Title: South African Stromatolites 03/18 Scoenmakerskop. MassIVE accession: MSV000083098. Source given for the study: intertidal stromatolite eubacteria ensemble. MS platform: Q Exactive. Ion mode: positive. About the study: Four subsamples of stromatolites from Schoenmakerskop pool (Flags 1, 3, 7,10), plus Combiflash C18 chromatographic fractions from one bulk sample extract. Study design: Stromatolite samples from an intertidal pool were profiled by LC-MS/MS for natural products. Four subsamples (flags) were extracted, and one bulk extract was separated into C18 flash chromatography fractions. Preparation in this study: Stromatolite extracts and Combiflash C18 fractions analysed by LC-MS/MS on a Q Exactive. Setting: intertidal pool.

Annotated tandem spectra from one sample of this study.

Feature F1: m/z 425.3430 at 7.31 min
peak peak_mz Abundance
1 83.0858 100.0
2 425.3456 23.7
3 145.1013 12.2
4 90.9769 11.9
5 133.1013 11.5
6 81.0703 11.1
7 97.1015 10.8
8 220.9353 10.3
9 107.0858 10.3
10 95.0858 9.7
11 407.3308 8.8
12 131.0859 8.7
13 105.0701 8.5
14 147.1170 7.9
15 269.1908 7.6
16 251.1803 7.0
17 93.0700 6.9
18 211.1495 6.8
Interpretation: Composition C29H45O2+; not identified further. (p = 0.99).
Fragment ions: 81.0703: C6H9+; 83.0858: C6H11+; 93.0700: C7H9+; 95.0858: C7H11+; 97.1015: C7H13+; 105.0701: C8H9+; 107.0858: C8H11+; 131.0859: C10H11+; 133.1013: C10H13+; 145.1013: C11H13+; 147.1170: C11H15+; 251.1803: C19H23+ (C10H22O2 lost); 269.1908: C19H25O+ (C10H20O lost); 407.3308: C29H43O+ (H2O lost); 425.3456: C29H45O2+ (precursor)

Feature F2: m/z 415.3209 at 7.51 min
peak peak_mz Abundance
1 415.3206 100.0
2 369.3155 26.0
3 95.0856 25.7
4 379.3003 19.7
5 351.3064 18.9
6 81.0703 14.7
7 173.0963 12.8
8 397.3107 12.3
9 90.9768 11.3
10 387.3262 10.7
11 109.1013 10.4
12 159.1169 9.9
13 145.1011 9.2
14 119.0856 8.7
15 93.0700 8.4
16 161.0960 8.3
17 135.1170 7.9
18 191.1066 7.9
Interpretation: Composition C27H43O3+; not identified further. (p = 0.99).
Fragment ions: 81.0703: C6H9+; 93.0700: C7H9+; 95.0856: C7H11+; 109.1013: C8H13+; 119.0856: C9H11+; 135.1170: C10H15+; 145.1011: C11H13+; 159.1169: C12H15+; 161.0960: C11H13O+; 173.0963: C12H13O+; 191.1066: C12H15O2+; 369.3155: C26H41O+ (CH2O2 lost); 379.3003: C27H39O+ (2 H2O lost); 387.3262: C26H43O2+ (CO lost); 397.3107: C27H41O2+ (H2O lost); 415.3206: C27H43O3+ (precursor)

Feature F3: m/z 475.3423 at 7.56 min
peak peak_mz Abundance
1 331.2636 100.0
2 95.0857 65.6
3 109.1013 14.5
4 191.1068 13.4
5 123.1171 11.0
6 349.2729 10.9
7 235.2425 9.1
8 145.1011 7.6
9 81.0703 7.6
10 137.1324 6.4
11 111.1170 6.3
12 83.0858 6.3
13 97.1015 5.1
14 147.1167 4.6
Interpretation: Composition C29H47O5+; not identified further. (p = 0.94).
Fragment ions: 81.0703: C6H9+; 83.0858: C6H11+; 95.0857: C7H11+; 97.1015: C7H13+; 109.1013: C8H13+; 111.1170: C8H15+; 123.1171: C9H15+; 137.1324: C10H17+; 145.1011: C11H13+; 147.1167: C11H15+; 191.1068: C12H15O2+; 235.2425: C17H31+; 331.2636: C22H35O2+ (C7H12O3 lost); 349.2729: C22H37O3+ (C7H10O2 lost)
